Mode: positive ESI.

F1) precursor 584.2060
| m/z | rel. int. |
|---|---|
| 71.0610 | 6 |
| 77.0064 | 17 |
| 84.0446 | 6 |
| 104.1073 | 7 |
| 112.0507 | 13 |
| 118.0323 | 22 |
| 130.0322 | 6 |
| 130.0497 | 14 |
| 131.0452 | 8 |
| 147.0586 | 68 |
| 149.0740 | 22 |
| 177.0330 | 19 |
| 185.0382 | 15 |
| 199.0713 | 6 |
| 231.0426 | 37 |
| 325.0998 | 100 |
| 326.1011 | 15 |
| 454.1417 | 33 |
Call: C21H38N5O10S2+; most likely C21H37N5O10S2 as [M+H]+. No structure assigned. Retention time: 118 s.
Ranked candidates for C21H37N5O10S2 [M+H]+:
CC(C)(CO)C(O)C(=O)NCCC(=O)NCCSSCC(NC(=O)CCC(N)C(=O)O)C(=O)NCC(=O)O (in silico): 23%
something else: 77%
Peaks:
71.0610 = C3H7N2+
77.0064 = C2H5OS+
84.0446 = C4H6NO+
104.1073 = C5H14NO+
112.0507 = C4H6N3O+
118.0323 = C4H8NOS+
130.0322 = C5H8NOS+
130.0497 = C5H8NO3+
131.0452 = C4H7N2O3+
147.0586 = C5H11N2OS+
149.0740 = C5H13N2OS+
177.0330 = C5H9N2O3S+
199.0713 = C8H11N2O4+

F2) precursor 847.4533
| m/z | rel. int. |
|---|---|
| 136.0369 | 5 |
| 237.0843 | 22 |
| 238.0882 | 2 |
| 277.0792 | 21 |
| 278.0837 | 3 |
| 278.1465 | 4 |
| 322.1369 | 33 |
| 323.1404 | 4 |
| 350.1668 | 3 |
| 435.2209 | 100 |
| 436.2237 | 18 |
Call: Unknown. Retention time: 121 s.

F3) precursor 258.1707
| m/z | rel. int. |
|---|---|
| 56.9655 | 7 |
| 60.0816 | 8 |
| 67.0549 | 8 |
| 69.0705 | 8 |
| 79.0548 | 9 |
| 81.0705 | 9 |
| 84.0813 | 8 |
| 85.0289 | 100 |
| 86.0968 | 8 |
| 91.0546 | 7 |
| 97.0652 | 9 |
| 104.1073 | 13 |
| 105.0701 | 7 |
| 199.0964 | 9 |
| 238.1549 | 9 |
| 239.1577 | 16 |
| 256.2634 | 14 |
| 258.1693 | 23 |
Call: acylcarnitine; CAR 6:1; C13H23NO4; [M+H]+. Retention time: 133 s.
Peaks:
60.0816 = C3H10N+
67.0549 = C5H7+
69.0705 = C5H9+
79.0548 = C6H7+
81.0705 = C6H9+
84.0813 = C5H10N+
85.0289 = C4H5O2+
86.0968 = C5H12N+
91.0546 = C7H7+
97.0652 = C6H9O+
104.1073 = C5H14NO+
105.0701 = C8H9+
199.0964 = C10H15O4+ loss of C3H9N
258.1693 = precursor

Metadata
Organism or sample type: Mus musculus
Instrument: Q Exactive
Preparation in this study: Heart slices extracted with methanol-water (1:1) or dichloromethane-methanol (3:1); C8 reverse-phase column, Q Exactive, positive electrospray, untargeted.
Run details: extract: methanol-water (1:1); method: C8 column, positive mode, Q Exactive; material: heart slices; latitude and longitude as deposited: 35.19 N, 97.44 W
Title: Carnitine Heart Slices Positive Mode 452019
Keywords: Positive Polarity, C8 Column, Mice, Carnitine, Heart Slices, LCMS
